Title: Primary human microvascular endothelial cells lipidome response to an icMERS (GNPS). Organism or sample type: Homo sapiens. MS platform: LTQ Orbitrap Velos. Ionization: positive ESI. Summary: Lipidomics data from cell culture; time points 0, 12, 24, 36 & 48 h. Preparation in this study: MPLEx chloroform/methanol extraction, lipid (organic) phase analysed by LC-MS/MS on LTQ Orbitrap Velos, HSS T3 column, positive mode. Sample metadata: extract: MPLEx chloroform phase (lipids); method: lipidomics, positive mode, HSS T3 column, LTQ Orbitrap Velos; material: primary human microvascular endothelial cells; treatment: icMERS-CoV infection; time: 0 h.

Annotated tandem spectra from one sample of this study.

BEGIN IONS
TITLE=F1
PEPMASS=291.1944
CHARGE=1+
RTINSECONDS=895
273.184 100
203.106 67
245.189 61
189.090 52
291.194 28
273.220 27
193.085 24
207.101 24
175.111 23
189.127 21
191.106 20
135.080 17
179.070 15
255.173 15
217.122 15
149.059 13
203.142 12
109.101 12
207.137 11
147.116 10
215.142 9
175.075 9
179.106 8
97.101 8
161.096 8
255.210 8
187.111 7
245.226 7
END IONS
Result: The ion is C18H27O3+.
Peak assignments: m/z 291.194 C18H27O3+ (precursor); m/z 273.184 C18H25O2+ loss of H2O; m/z 255.173 C18H23O+ loss of 2 H2O; m/z 245.189 C17H25O+ loss of CH2O2; m/z 217.122 C14H17O2+ loss of C4H10O; m/z 215.142 C15H19O+ loss of C3H8O2; m/z 207.137 C13H19O2+ loss of C5H8O; m/z 207.101 C12H15O3+ loss of C6H12; m/z 203.142 C14H19O+ loss of C4H8O2; m/z 203.106 C13H15O2+ loss of C5H12O; m/z 193.085 C11H13O3+ loss of C7H14; m/z 191.106 C12H15O2+; m/z 189.127 C13H17O+; m/z 189.090 C12H13O2+; m/z 187.111 C13H15O+; m/z 179.106 C11H15O2+; m/z 179.070 C10H11O3+; m/z 175.111 C12H15O+; m/z 175.075 C11H11O2+; m/z 161.096 C11H13O+; m/z 149.059 C9H9O2+; m/z 147.116 C11H15+; m/z 135.080 C9H11O+; m/z 109.101 C8H13+; m/z 97.101 C7H13+

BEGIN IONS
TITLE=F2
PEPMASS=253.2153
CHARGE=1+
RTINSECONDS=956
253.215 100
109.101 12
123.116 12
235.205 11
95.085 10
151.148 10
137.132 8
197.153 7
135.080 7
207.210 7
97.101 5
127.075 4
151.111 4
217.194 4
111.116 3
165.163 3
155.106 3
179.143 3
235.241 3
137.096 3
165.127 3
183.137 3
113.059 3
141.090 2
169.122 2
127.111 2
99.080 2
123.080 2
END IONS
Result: The ion is C16H29O2+.
Peak assignments: m/z 253.215 C16H29O2+ (precursor); m/z 235.205 C16H27O+ loss of H2O; m/z 217.194 C16H25+ loss of 2 H2O; m/z 207.210 C15H27+ loss of CH2O2; m/z 197.153 C12H21O2+ loss of C4H8; m/z 183.137 C11H19O2+ loss of C5H10; m/z 179.143 C12H19O+ loss of C4H10O; m/z 169.122 C10H17O2+ loss of C6H12; m/z 165.163 C12H21+ loss of C4H8O2; m/z 165.127 C11H17O+ loss of C5H12O; m/z 155.106 C9H15O2+ loss of C7H14; m/z 151.148 C11H19+; m/z 151.111 C10H15O+; m/z 141.090 C8H13O2+; m/z 137.132 C10H17+; m/z 137.096 C9H13O+; m/z 135.080 C9H11O+; m/z 127.111 C8H15O+; m/z 127.075 C7H11O2+; m/z 123.116 C9H15+; m/z 123.080 C8H11O+; m/z 113.059 C6H9O2+; m/z 111.116 C8H15+; m/z 109.101 C8H13+; m/z 99.080 C6H11O+; m/z 97.101 C7H13+; m/z 95.085 C7H11+

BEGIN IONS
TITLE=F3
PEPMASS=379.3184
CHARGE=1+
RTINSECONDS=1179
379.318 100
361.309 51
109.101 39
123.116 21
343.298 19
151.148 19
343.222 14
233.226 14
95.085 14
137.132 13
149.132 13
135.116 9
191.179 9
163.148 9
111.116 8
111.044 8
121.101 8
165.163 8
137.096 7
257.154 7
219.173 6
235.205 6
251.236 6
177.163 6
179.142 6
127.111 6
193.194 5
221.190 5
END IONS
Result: The ion is C24H43O3+.
Peak assignments: m/z 379.318 C24H43O3+ (precursor); m/z 361.309 C24H41O2+ loss of H2O; m/z 343.298 C24H39O+ loss of 2 H2O; m/z 251.236 C17H31O+; m/z 235.205 C16H27O+; m/z 233.226 C17H29+; m/z 221.190 C15H25O+; m/z 219.173 C15H23O+; m/z 193.194 C14H25+; m/z 191.179 C14H23+; m/z 179.142 C12H19O+; m/z 177.163 C13H21+; m/z 165.163 C12H21+; m/z 163.148 C12H19+; m/z 151.148 C11H19+; m/z 149.132 C11H17+; m/z 137.132 C10H17+; m/z 137.096 C9H13O+; m/z 135.116 C10H15+; m/z 127.111 C8H15O+; m/z 123.116 C9H15+; m/z 121.101 C9H13+; m/z 111.116 C8H15+; m/z 111.044 C6H7O2+; m/z 109.101 C8H13+; m/z 95.085 C7H11+

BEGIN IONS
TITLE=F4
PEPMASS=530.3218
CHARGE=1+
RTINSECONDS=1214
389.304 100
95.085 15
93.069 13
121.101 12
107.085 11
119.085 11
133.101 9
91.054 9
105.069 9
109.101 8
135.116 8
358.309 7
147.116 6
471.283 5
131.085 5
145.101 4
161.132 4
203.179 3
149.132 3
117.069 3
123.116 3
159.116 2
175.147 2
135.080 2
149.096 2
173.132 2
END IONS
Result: [M+H]+ of LPE 22:4, C27H48NO7P (rule-based lipid annotation). Double-bond position and branching are not determined.
Peak assignments: m/z 471.283 C25H44O6P+ loss of C2H5NO; m/z 389.304 C25H41O3+; m/z 358.309 C24H40NO+; m/z 147.116 C11H15+; m/z 145.101 C11H13+; m/z 135.116 C10H15+; m/z 133.101 C10H13+; m/z 131.085 C10H11+; m/z 121.101 C9H13+; m/z 119.085 C9H11+; m/z 109.101 C8H13+; m/z 107.085 C8H11+; m/z 105.069 C8H9+; m/z 95.085 C7H11+; m/z 93.069 C7H9+; m/z 91.054 C7H7+

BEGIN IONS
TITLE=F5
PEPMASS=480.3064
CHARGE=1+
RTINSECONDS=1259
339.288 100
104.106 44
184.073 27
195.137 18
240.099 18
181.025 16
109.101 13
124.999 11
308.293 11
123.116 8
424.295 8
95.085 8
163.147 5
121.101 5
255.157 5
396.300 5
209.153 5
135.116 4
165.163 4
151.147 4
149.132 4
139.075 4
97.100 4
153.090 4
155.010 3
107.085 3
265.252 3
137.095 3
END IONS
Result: The ion is C23H47NO7P+. Class: Glycerophospholipids.
Peak assignments: m/z 339.288 C21H39O3+; m/z 308.293 C20H38NO+; m/z 255.157 C14H23O4+; m/z 240.099 C8H19NO5P+; m/z 209.153 C13H21O2+; m/z 195.137 C12H19O2+; m/z 184.073 C5H15NO4P+; m/z 181.025 C5H10O5P+; m/z 165.163 C12H21+; m/z 163.147 C12H19+; m/z 151.147 C11H19+; m/z 149.132 C11H17+; m/z 135.116 C10H15+; m/z 124.999 C2H6O4P+; m/z 123.116 C9H15+; m/z 121.101 C9H13+; m/z 109.101 C8H13+; m/z 104.106 C5H14NO+; m/z 95.085 C7H11+

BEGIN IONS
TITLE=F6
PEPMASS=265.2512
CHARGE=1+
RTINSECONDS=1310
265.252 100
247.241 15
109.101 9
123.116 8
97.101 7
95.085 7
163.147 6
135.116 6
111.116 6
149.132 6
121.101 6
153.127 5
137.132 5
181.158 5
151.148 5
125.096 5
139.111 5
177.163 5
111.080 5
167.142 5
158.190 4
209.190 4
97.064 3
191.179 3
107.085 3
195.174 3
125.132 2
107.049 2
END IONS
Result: Level 3: related to the [M+H-H2O]+ ion of Lactobacillic acid, CCCCCCC1CC1CCCCCCCCCC(=O)O, with -CH2 (-14.0157 Da). Ion formula C18H33O+. The formula is firmer than the structure.
Peak assignments: m/z 265.252 C18H33O+ (precursor); m/z 247.241 C18H31+ loss of H2O; m/z 209.190 C14H25O+ loss of C4H8; m/z 195.174 C13H23O+ loss of C5H10; m/z 191.179 C14H23+ loss of C4H10O; m/z 181.158 C12H21O+ loss of C6H12; m/z 177.163 C13H21+ loss of C5H12O; m/z 167.142 C11H19O+ loss of C7H14; m/z 163.147 C12H19+; m/z 153.127 C10H17O+; m/z 151.148 C11H19+; m/z 149.132 C11H17+; m/z 139.111 C9H15O+; m/z 137.132 C10H17+; m/z 135.116 C10H15+; m/z 125.132 C9H17+; m/z 125.096 C8H13O+; m/z 123.116 C9H15+; m/z 121.101 C9H13+; m/z 111.116 C8H15+; m/z 111.080 C7H11O+; m/z 109.101 C8H13+; m/z 107.085 C8H11+; m/z 97.101 C7H13+; m/z 97.064 C6H9O+; m/z 95.085 C7H11+

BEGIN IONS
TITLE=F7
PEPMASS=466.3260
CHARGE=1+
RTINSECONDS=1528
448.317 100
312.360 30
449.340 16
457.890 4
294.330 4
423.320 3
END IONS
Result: Ion formula probably C23H49NO6P+.
Peak assignments: m/z 448.317 C23H47NO5P+ loss of H2O; m/z 312.360 C21H46N+

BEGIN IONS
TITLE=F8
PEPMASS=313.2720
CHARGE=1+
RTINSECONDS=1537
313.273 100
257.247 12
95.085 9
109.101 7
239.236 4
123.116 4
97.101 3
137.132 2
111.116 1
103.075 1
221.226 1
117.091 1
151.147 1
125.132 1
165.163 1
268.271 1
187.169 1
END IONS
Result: The ion is C19H37O3+. Class: Glycerolipids.
Peak assignments: m/z 313.273 C19H37O3+ (precursor); m/z 257.247 C16H33O2+ loss of C3H4O; m/z 239.236 C16H31O+ loss of C3H6O2; m/z 221.226 C16H29+ loss of C3H8O3; m/z 187.169 C11H23O2+; m/z 165.163 C12H21+; m/z 151.147 C11H19+; m/z 137.132 C10H17+; m/z 125.132 C9H17+; m/z 123.116 C9H15+; m/z 117.091 C6H13O2+; m/z 111.116 C8H15+; m/z 109.101 C8H13+; m/z 103.075 C5H11O2+; m/z 97.101 C7H13+; m/z 95.085 C7H11+

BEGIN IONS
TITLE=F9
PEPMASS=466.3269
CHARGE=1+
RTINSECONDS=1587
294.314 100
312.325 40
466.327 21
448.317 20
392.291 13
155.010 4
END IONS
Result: C23H49NO6P+; most likely C23H48NO6P as [M+H]+. No structure assigned. Class: Glycerophospholipids.
Peak assignments: m/z 466.327 C23H49NO6P+ (precursor); m/z 448.317 C23H47NO5P+ loss of H2O; m/z 392.291 C20H43NO4P+ loss of C3H6O2; m/z 312.325 C20H42NO+; m/z 294.314 C20H40N+; m/z 155.010 C3H8O5P+

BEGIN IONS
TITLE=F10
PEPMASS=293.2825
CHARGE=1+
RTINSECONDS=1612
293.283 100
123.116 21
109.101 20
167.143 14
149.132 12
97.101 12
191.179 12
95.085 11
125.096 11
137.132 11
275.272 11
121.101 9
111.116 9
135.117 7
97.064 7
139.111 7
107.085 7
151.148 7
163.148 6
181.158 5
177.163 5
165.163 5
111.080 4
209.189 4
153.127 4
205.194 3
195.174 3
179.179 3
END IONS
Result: The ion is C20H37O+.
Peak assignments: m/z 293.283 C20H37O+ (precursor); m/z 275.272 C20H35+ loss of H2O; m/z 209.189 C14H25O+ loss of C6H12; m/z 205.194 C15H25+ loss of C5H12O; m/z 195.174 C13H23O+ loss of C7H14; m/z 191.179 C14H23+; m/z 181.158 C12H21O+; m/z 179.179 C13H23+; m/z 177.163 C13H21+; m/z 167.143 C11H19O+; m/z 165.163 C12H21+; m/z 163.148 C12H19+; m/z 153.127 C10H17O+; m/z 151.148 C11H19+; m/z 149.132 C11H17+; m/z 139.111 C9H15O+; m/z 137.132 C10H17+; m/z 135.117 C10H15+; m/z 125.096 C8H13O+; m/z 123.116 C9H15+; m/z 121.101 C9H13+; m/z 111.116 C8H15+; m/z 111.080 C7H11O+; m/z 109.101 C8H13+; m/z 107.085 C8H11+; m/z 97.101 C7H13+; m/z 97.064 C6H9O+; m/z 95.085 C7H11+

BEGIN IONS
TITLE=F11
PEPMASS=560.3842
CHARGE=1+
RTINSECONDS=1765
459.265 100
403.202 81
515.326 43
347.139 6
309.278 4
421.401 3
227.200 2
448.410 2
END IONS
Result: C33H55NO4P+ fits the precursor and fragments; [M+H]+ of C33H54NO4P. Structure not assigned.
Peak assignments: m/z 515.326 C31H48O4P+ loss of C2H7N; m/z 459.265 C27H40O4P+; m/z 403.202 C23H32O4P+; m/z 347.139 C19H24O4P+

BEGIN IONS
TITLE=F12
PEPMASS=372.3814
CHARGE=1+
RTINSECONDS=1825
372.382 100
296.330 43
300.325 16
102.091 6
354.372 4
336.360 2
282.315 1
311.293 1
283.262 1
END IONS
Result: C23H50NO2+; most likely C23H49NO2 as [M+H]+. No structure assigned.
Peak assignments: m/z 372.382 C23H50NO2+ (precursor); m/z 354.372 C23H48NO+ loss of H2O; m/z 336.360 C23H46N+ loss of 2 H2O; m/z 300.325 C19H42NO+ loss of C4H8O; m/z 296.330 C20H42N+ loss of C3H8O2; m/z 102.091 C5H12NO+

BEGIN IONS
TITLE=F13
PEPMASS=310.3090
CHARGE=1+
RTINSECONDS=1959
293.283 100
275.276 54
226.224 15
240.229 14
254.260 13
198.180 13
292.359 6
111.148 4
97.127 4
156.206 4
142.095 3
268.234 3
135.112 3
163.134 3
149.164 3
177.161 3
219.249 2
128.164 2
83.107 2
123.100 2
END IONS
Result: The ion is C20H40NO+.
Peak assignments: m/z 293.283 C20H37O+ loss of NH3

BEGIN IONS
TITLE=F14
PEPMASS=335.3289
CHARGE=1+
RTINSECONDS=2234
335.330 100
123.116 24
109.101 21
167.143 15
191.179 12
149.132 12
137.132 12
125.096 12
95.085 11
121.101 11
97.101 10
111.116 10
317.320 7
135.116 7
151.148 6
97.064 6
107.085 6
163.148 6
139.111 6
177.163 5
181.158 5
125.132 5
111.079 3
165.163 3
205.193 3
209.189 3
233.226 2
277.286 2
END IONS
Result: The ion is C23H43O+.
Peak assignments: m/z 335.330 C23H43O+ (precursor); m/z 317.320 C23H41+ loss of H2O; m/z 277.286 C20H37+ loss of C3H6O; m/z 233.226 C17H29+; m/z 209.189 C14H25O+; m/z 205.193 C15H25+; m/z 191.179 C14H23+; m/z 181.158 C12H21O+; m/z 177.163 C13H21+; m/z 167.143 C11H19O+; m/z 165.163 C12H21+; m/z 163.148 C12H19+; m/z 151.148 C11H19+; m/z 149.132 C11H17+; m/z 139.111 C9H15O+; m/z 137.132 C10H17+; m/z 135.116 C10H15+; m/z 125.132 C9H17+; m/z 125.096 C8H13O+; m/z 123.116 C9H15+; m/z 121.101 C9H13+; m/z 111.116 C8H15+; m/z 111.079 C7H11O+; m/z 109.101 C8H13+; m/z 107.085 C8H11+; m/z 97.101 C7H13+; m/z 97.064 C6H9O+; m/z 95.085 C7H11+

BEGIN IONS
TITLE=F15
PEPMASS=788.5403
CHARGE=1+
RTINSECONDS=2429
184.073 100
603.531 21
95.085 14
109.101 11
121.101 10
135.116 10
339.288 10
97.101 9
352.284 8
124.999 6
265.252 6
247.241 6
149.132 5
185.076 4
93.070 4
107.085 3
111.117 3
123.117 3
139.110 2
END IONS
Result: C42H79NO10P+; most likely C42H78NO10P as [M+H]+. No structure assigned. Class: Glycerophospholipids.
Peak assignments: m/z 603.531 C39H71O4+; m/z 352.284 C21H38NO3+; m/z 339.288 C21H39O3+; m/z 265.252 C18H33O+; m/z 247.241 C18H31+; m/z 184.073 C5H15NO4P+; m/z 149.132 C11H17+; m/z 135.116 C10H15+; m/z 124.999 C2H6O4P+; m/z 121.101 C9H13+; m/z 109.101 C8H13+; m/z 97.101 C7H13+; m/z 95.085 C7H11+

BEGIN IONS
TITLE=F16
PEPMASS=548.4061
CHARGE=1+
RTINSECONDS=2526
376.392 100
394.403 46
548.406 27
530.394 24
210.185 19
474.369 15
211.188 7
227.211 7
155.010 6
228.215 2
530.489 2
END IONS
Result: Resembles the [M+H]+ spectrum of LPE O-18:2 (m/z 464.3136); the precursor differs by +C6H12. So [M+H]+ of C29H58NO6P. Treat the relationship as a lead only.
Peak assignments: m/z 548.406 C29H59NO6P+ (precursor); m/z 530.394 C29H57NO5P+ loss of H2O; m/z 474.369 C26H53NO4P+ loss of C3H6O2; m/z 394.403 C26H52NO+; m/z 376.392 C26H50N+; m/z 155.010 C3H8O5P+

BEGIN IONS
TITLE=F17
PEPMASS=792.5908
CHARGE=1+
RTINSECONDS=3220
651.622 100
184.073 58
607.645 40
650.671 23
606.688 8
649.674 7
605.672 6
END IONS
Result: Level 3: PC O-38:6 | C46H82NO7P | [M+H]+. Only the total of carbons and double bonds is known.
Peak assignments: m/z 184.073 C5H15NO4P+

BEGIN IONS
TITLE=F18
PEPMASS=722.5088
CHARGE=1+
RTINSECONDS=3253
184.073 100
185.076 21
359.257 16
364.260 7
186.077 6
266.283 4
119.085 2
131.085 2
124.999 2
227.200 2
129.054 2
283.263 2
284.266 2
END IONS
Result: The ion is C41H73NO7P+. Class: Glycerophospholipids.
Peak assignments: m/z 364.260 C18H39NO4P+; m/z 359.257 C23H35O3+; m/z 266.283 C18H36N+; m/z 184.073 C5H15NO4P+

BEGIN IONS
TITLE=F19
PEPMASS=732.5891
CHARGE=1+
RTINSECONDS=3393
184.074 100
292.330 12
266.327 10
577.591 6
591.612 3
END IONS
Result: Lipid: PC O-33:1 (C41H82NO7P, [M+H]+). Only the total of carbons and double bonds is known.
Peak assignments: m/z 577.591 C39H77O2+; m/z 184.074 C5H15NO4P+

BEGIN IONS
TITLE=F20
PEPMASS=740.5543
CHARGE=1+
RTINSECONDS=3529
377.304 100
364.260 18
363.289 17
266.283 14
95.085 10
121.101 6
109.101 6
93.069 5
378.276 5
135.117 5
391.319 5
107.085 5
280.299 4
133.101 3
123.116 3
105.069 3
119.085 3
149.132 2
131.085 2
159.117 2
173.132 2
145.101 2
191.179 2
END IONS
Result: The ion is C42H79NO7P+. Class: Glycerophospholipids.
Peak assignments: m/z 391.319 C25H43O3+; m/z 377.304 C24H41O3+; m/z 364.260 C18H39NO4P+; m/z 363.289 C23H39O3+; m/z 266.283 C18H36N+; m/z 135.117 C10H15+; m/z 121.101 C9H13+; m/z 109.101 C8H13+; m/z 107.085 C8H11+; m/z 95.085 C7H11+; m/z 93.069 C7H9+

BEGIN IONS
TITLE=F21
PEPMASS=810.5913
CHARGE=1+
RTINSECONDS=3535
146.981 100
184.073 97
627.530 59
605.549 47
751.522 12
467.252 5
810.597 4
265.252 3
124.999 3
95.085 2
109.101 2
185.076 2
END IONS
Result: Formula C44H86NO8P ([M+Na]+), rings plus double bonds: 3. No structure assigned.
Peak assignments: m/z 810.597 C44H86NNaO8P+ (precursor); m/z 751.522 C41H77NaO8P+ loss of C3H9N; m/z 467.252 C23H41NaO6P+; m/z 146.981 C2H5NaO4P+

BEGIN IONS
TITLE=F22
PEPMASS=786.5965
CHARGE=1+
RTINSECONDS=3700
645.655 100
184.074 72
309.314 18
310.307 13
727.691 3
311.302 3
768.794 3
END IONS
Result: Fragments are those of a phosphatidylcholine. Mass fits PC 36:2, C44H84NO8P, as [M+H]+. Sum composition; the individual chains are not resolved.
Peak assignments: m/z 309.314 C21H41O+; m/z 184.074 C12H10NO+
